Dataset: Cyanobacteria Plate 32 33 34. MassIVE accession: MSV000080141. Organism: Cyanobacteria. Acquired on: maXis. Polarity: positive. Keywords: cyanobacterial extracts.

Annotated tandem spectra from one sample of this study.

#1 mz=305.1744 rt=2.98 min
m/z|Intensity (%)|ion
105.0698|3.4|
109.0645|15.3|C7H9O+
109.1010|100.0|C8H13+
110.1024|5.4|
117.0688|2.8|
119.0860|2.9|
127.1114|5.2|C8H15O+
129.0688|3.4|
131.0860|3.4|
133.0996|4.8|
137.0589|22.6|C8H9O2+
137.0967|8.8|C9H13O+
138.0625|3.4|
145.0999|3.3|
151.0744|9.4|C9H11O2+
153.0899|8.9|C9H13O2+
161.0940|3.8|
171.1167|3.1|
173.0967|4.3|C12H13O+
179.0681|3.7|
183.0803|2.7|
183.1156|3.4|
189.1261|3.5|
197.1132|3.1|
205.1231|6.0|C13H17O2+
227.1426|3.5|
229.1620|3.0|
233.1162|8.4|C14H17O3+ loss of C4H8O
243.1724|3.6|
253.1588|3.5|
261.1848|4.6|C17H25O2+ loss of CO2
271.1683|13.2|
287.1630|4.2|C18H23O3+ loss of H2O
289.1792|24.9|
290.1810|4.3|
305.1746|8.9|C18H25O4+ precursor
-> Composition C18H25O4+; not identified further. (p = 0.97)

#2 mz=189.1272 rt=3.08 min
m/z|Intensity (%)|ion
91.0553|10.2|C7H7+ loss of C6H10O
105.0687|11.6|C8H9+ loss of C5H8O
115.0534|10.5|C9H7+ loss of C4H10O
116.0599|8.5|
117.0683|9.1|
119.0862|25.3|C9H11+ loss of C4H6O
121.1033|4.6|
126.0451|4.0|
128.0627|9.9|C10H8+•
129.0690|8.6|C10H9+ loss of C3H8O
130.0784|7.4|C10H10+•
131.0852|15.0|C10H11+ loss of C3H6O
133.0640|13.9|C9H9O+ loss of C4H8
133.0995|9.4|
135.0826|3.6|
141.0684|22.9|
142.0722|5.4|
143.0854|5.1|C11H11+ loss of C2H6O
145.0660|5.3|
145.1007|32.5|C11H13+ loss of C2H4O
146.1058|4.5|
147.0813|11.5|C10H11O+ loss of C3H6
147.1163|43.3|C11H15+ loss of C2H2O
148.1198|5.2|
155.0856|10.2|C12H11+ loss of CH6O
156.0918|25.1|
157.0947|6.1|
159.0809|12.1|C11H11O+ loss of C2H6
159.1132|7.4|
160.0882|4.4|C11H12O+•
161.1311|6.6|
171.1146|32.8|
172.1190|3.8|
173.0966|4.8|C12H13O+ loss of CH4
174.1060|6.9|
189.1267|100.0|C13H17O+ precursor
-> Composition C13H17O+; not identified further. (p = 1.00)

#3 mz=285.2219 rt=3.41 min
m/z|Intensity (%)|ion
105.0698|14.5|C8H9+
107.0855|11.1|C8H11+
109.1008|6.2|C8H13+
117.0704|6.3|C9H9+
119.0859|18.9|C9H11+
121.1009|6.8|C9H13+
129.0694|9.2|C10H9+
131.0851|17.3|C10H11+
133.1010|8.6|C10H13+
135.1160|10.5|C10H15+
141.0687|7.8|C11H9+
142.0764|6.0|
143.0850|14.1|C11H11+
144.0923|8.1|C11H12+•
145.1009|24.1|C11H13+
147.1162|10.7|C11H15+
155.0845|14.6|C12H11+
157.1007|18.5|C12H13+
159.1158|19.6|C12H15+
161.1325|7.6|C12H17+
169.1006|15.9|C13H13+
171.1162|15.3|C13H15+
173.1315|20.7|C13H17+
175.1465|8.0|
182.1071|6.9|
183.1159|20.1|C14H15+
185.1322|14.6|C14H17+
187.1473|11.2|C14H19+ loss of C6H10O
197.1318|14.7|C15H17+ loss of C5H12O
199.1475|7.0|C15H19+ loss of C5H10O
211.1479|14.9|C16H19+ loss of C4H10O
225.1634|12.2|C17H21+ loss of C3H8O
241.1951|6.9|C18H25+ loss of C2H4O
267.2105|58.1|C20H27+ loss of H2O
268.2137|10.7|
285.2210|100.0|C20H29O+ precursor
-> Composition C20H29O+; not identified further. (p = 1.00)

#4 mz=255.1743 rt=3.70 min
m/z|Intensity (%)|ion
105.0697|22.7|C8H9+
109.0636|19.6|
119.0858|22.7|C9H11+
128.0621|17.2|C10H8+•
129.0672|22.6|
135.0813|18.8|C9H11O+
141.0687|21.7|C11H9+
142.0766|23.7|C11H10+•
143.0843|28.6|
145.0984|20.5|
149.0960|12.5|C10H13O+
155.0858|40.1|C12H11+
156.0924|31.2|C12H12+•
157.1007|51.0|C12H13+ loss of C6H10O
165.0721|12.7|
167.0865|31.8|C13H11+ loss of C5H12O
168.0912|11.6|
169.1003|30.3|C13H13+ loss of C5H10O
171.1163|15.0|C13H15+ loss of C5H8O
172.0972|12.0|
172.1246|11.6|C13H16+•
179.0802|15.6|
180.0897|13.1|
182.1069|31.9|
183.1148|18.2|
187.1109|11.8|C13H15O+ loss of C5H8
193.1000|16.0|C15H13+ loss of C3H10O
195.1161|24.1|C15H15+ loss of C3H8O
197.1312|87.7|C15H17+ loss of C3H6O
198.1372|21.4|
207.1198|12.5|
211.1489|25.0|C16H19+ loss of C2H4O
212.1539|31.1|
213.1651|23.4|C16H21+ loss of C2H2O
237.1638|18.3|C18H21+ loss of H2O
255.1731|100.0|C18H23O+ precursor
-> Composition C18H23O+; not identified further. (p = 0.99)

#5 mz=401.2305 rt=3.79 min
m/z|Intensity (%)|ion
105.0713|2.7|
119.0893|2.1|
135.0797|1.7|C9H11O+
143.0871|2.7|
147.1137|2.3|
149.1021|1.6|
151.0756|1.6|C9H11O2+
157.1025|1.5|
223.1648|2.4|
287.2340|1.6|C18H32NaO+
305.2443|1.7|
320.2230|1.6|
341.2088|31.5|C20H30NaO3+ loss of C2H4O2
342.2114|4.8|
343.2158|2.2|
399.1483|1.5|
399.2139|2.0|
401.2298|100.0|C22H34NaO5+ precursor
-> Composition C22H34NaO5+; not identified further. (p = 0.97).
Chance of each structure for C22H34O5 [M+Na]+: CC(=O)OCC=C(C)CCC=C(CCC=C(CO)CCC=C(C)C)C(=O)O, p=10% | something else, p=90%

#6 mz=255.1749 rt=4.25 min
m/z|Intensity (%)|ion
117.0693|9.3|C9H9+
133.1012|7.8|C10H13+
135.0805|19.8|C9H11O+
141.0718|14.5|
143.0854|19.1|C11H11+
144.0903|8.6|
145.1000|8.7|C11H13+
154.0774|9.7|
155.0848|16.1|C12H11+
156.0918|22.6|
157.1011|9.5|C12H13+ loss of C6H10O
158.1058|7.8|
165.0700|13.2|
167.0858|24.1|C13H11+ loss of C5H12O
168.0923|7.3|
169.1016|24.4|C13H13+ loss of C5H10O
170.1064|14.2|
171.1162|29.3|C13H15+ loss of C5H8O
178.9468|9.1|
181.0987|13.0|
182.1071|28.6|
183.1160|16.4|C14H15+ loss of C4H8O
184.1223|9.1|
185.1314|9.2|C14H17+ loss of C4H6O
193.0985|7.6|
196.1252|12.6|C15H16+•
197.1319|100.0|C15H17+ loss of C3H6O
198.1371|24.0|
207.1150|15.8|
211.1477|39.4|C16H19+ loss of C2H4O
212.1513|12.4|
213.1630|58.8|C16H21+ loss of C2H2O
222.1394|12.6|C17H18+•
225.1267|6.9|C16H17O+ loss of C2H6
237.1628|8.5|C18H21+ loss of H2O
255.1749|91.0|C18H23O+ precursor
-> Composition C18H23O+; not identified further. (p = 0.99)

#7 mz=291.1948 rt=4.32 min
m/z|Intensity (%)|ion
105.0689|33.8|C8H9+
107.0870|17.1|
117.0677|41.9|
119.0851|20.2|C9H11+
129.0689|20.6|C10H9+
131.0845|41.1|C10H11+
133.0988|23.2|
135.0792|14.1|
135.1156|15.9|C10H15+
141.0697|14.6|C11H9+
143.0832|16.1|
145.1001|30.1|C11H13+
147.1149|15.3|
149.1325|21.1|C11H17+
157.1005|15.2|C12H13+
159.1169|41.3|C12H15+
169.1001|17.5|
171.1158|10.0|C13H15+
173.1299|10.2|
175.1120|24.1|C12H15O+
177.1268|30.2|C12H17O+
181.1003|9.8|
183.1152|10.4|
185.1324|11.8|C14H17+
189.1294|12.5|
193.1215|30.6|C12H17O2+ loss of C6H10O
195.1366|100.0|C12H19O2+ loss of C6H8O
196.1394|12.3|
197.1325|17.5|C15H17+ loss of C3H10O3
227.1781|11.5|C17H23+ loss of CH2O2 + H2O
233.1517|27.6|
237.1633|16.1|C18H21+ loss of 3 H2O
255.1746|29.6|C18H23O+ loss of 2 H2O
273.1848|81.8|C18H25O2+ loss of H2O
274.1874|17.7|
291.1958|44.7|C18H27O3+ precursor
-> Composition C18H27O3+; not identified further. (p = 1.00)

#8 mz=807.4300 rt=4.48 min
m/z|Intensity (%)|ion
223.0921|1.9|
227.1784|1.9|
297.1449|3.5|
298.1526|1.4|
299.1977|2.2|
321.1814|18.8|C20H26NaO2+
322.1856|6.7|
323.1604|25.4|C19H24NaO3+
324.1642|3.5|
325.1658|1.7|
337.1761|6.8|C20H26NaO3+
337.2151|1.7|
338.1791|1.7|
339.1989|3.1|
353.2086|16.5|
354.2085|4.5|
354.2679|1.3|
355.1860|8.4|C20H28NaO4+
356.1835|3.1|
359.2190|3.8|
360.2235|3.5|
360.2621|1.2|
361.2230|1.8|
381.2014|25.6|C22H30NaO4+
382.2076|4.1|
383.1850|20.4|
384.1842|2.5|
413.2296|14.2|
414.2258|7.3|
415.2088|100.0|
416.2115|21.0|
417.2130|7.9|
418.2228|2.0|
437.1914|2.8|
456.2382|1.2|
807.4251|6.8|C44H64NaO12+ precursor
-> Composition C44H64NaO12+; not identified further. (p = 0.98)

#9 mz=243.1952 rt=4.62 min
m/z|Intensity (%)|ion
91.0537|2.7|
95.0849|6.3|C7H11+
97.0991|4.5|
105.0704|8.0|C8H9+
107.0839|6.1|
109.1011|8.3|C8H13+
110.1026|3.5|
119.0851|9.7|C9H11+
123.0806|9.2|C8H11O+
123.1168|8.6|C9H15+
127.0748|3.5|
133.1017|10.4|C10H13+
137.0948|4.4|
137.1327|2.9|
138.0973|3.5|
141.0918|3.3|
147.1172|4.9|C11H15+ loss of C3H12O3
149.0910|3.0|
149.1297|3.5|
151.1122|8.8|
161.1318|8.8|C12H17+ loss of C2H10O3
162.9716|3.5|
163.1450|9.0|
165.1257|2.5|
165.1637|4.8|C12H21+ loss of C2H6O3
166.1645|4.2|
172.0999|2.0|
189.1640|25.4|C14H21+ loss of 3 H2O
190.1648|4.6|
197.1894|100.0|C13H25O+ loss of CH2O2
198.1926|15.9|
207.1730|8.6|C14H23O+ loss of 2 H2O
208.1782|3.0|
225.1860|7.7|C14H25O2+ loss of H2O
226.1862|2.6|
227.1783|2.9|
-> Ion C14H27O3+, likely [M+H]+ of C14H26O3; structure open. (p = 0.98).
Chance of each structure for C14H26O3 [M+H]+: 5-oxotetradecanoic acid, CCCCCCCCCC(=O)CCCC(=O)O, p=28% | 6-Ketomyristic acid, CCCCCCCCC(=O)CCCCC(=O)O, p=3% | something else, p=69%

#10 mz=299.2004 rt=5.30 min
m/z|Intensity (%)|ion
91.0552|24.1|C7H7+
105.0691|43.7|C8H9+
115.0522|19.2|
117.0701|73.4|C9H9+
119.0850|35.4|C9H11+
128.0633|22.3|
129.0699|32.8|C10H9+
130.0772|17.4|C10H10+•
131.0846|42.0|C10H11+
141.0677|17.7|
142.0780|24.3|C11H10+•
143.0861|41.1|C11H11+
145.1010|37.9|C11H13+
146.1019|17.6|
147.0849|22.1|
155.0836|55.1|
157.1017|32.4|C12H13+
161.1317|37.7|C12H17+
167.0831|41.5|
169.1029|21.2|
171.1169|26.3|C13H15+
173.0941|18.0|
173.1315|22.6|C13H17+
183.1172|38.5|C14H15+
185.1334|21.4|C14H17+
187.1485|20.5|C14H19+
211.1118|18.0|C15H15O+ loss of C5H12O
211.1498|26.3|
225.1245|24.6|
229.1214|27.9|C15H17O2+ loss of C5H10
239.1808|22.6|C18H23+ loss of C2H4O2
241.1932|20.2|
265.1953|27.0|
281.1899|21.8|C20H25O+ loss of H2O
283.2041|20.6|
299.2007|100.0|C20H27O2+ precursor
-> Composition C20H27O2+; not identified further. (p = 0.99)

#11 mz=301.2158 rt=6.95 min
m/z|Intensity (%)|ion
95.0865|8.3|C7H11+
105.0703|17.9|C8H9+
107.0865|16.8|C8H11+
119.0855|20.4|C9H11+
121.1023|11.8|
123.1190|10.9|
124.1185|8.9|
131.0844|8.7|C10H11+
133.1007|9.6|C10H13+
135.1165|37.6|C10H15+
137.1323|22.4|C10H17+
145.1033|13.7|
147.0789|19.7|
147.1145|30.3|
149.1299|17.6|
151.1126|10.2|C10H15O+
157.1008|24.3|C12H13+
159.1157|23.4|C12H15+
161.1331|14.2|C12H17+
163.0744|8.7|C10H11O2+
165.0888|13.4|
171.1162|15.2|C13H15+
173.1312|10.9|C13H17+
191.1056|12.5|C12H15O2+
193.1221|8.5|C12H17O2+
199.1471|13.8|C15H19+
205.1189|14.3|
231.1405|11.4|
233.1525|8.3|C15H21O2+ loss of C5H8
245.1517|9.5|
255.2090|28.4|C19H27+ loss of CH2O2
273.2229|12.2|C19H29O+ loss of CO
283.1995|12.5|
284.2067|11.4|
299.1977|20.7|
301.2161|100.0|C20H29O2+ precursor
-> Composition C20H29O2+; not identified further. (p = 1.00)

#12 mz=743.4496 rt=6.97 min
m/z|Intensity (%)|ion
301.2183|3.3|
323.1979|42.7|C20H28NaO2+
324.2011|9.8|
326.2051|2.5|
341.2109|4.2|C22H29O3+
383.2186|100.0|C22H32NaO4+
383.2882|3.4|
384.2236|28.7|
385.2324|5.9|C22H34NaO4+
401.2275|3.9|
-> Composition C44H64NaO8+; not identified further. (p = 0.96)

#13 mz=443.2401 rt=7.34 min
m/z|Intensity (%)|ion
106.9235|8.1|
133.1018|7.3|C10H13+
134.1076|4.0|
147.0770|5.3|C8H12NaO+
147.1199|6.5|
157.0996|8.9|
171.1107|7.1|
173.1249|4.2|
181.1018|4.4|C14H13+
185.1313|3.6|
195.1154|6.1|
197.0981|3.7|
199.1478|6.6|C15H19+
215.1399|3.7|
241.1624|5.4|
273.2229|4.5|C19H29O+
283.2050|7.6|
295.2024|12.2|C19H28NaO+
296.2014|4.4|
301.2116|8.5|C18H30NaO2+
323.1982|100.0|
323.7479|3.6|
324.2022|20.1|
325.1974|7.4|C16H30NaO5+
341.2105|4.8|
355.2244|22.8|
356.2252|8.0|
383.2192|67.2|C22H32NaO4+ loss of C2H4O2
384.2224|26.6|
411.2439|4.9|
443.2385|9.5|C24H36NaO6+ precursor
-> Ion C24H36NaO6+, likely [M+Na]+ of C24H36O6; structure open. (p = 0.94)

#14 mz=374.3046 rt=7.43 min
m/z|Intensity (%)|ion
121.0647|55.8|C8H9O+
122.0687|5.7|
138.0901|20.4|
139.0977|2.7|
187.1110|3.0|C13H15O+
280.2638|2.9|C18H34NO+ loss of C6H6O
374.3045|100.0|C24H40NO2+ precursor
-> Composition C24H40NO2+; not identified further. Class: Phenols. (p = 1.00)

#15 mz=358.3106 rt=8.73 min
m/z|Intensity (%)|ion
99.0229|1.6|
103.0555|4.7|
105.0699|64.8|C8H9+
106.0747|5.1|
121.0983|3.0|
122.0963|11.3|C8H12N+
125.0383|2.2|
135.1175|4.1|C10H15+
148.0750|2.2|
179.0888|1.5|
190.1244|1.6|
246.1803|1.7|
358.3102|100.0|C24H40NO+ precursor
-> Ion C24H40NO+, likely [M+H]+ of C24H39NO; structure open. (p = 0.93)
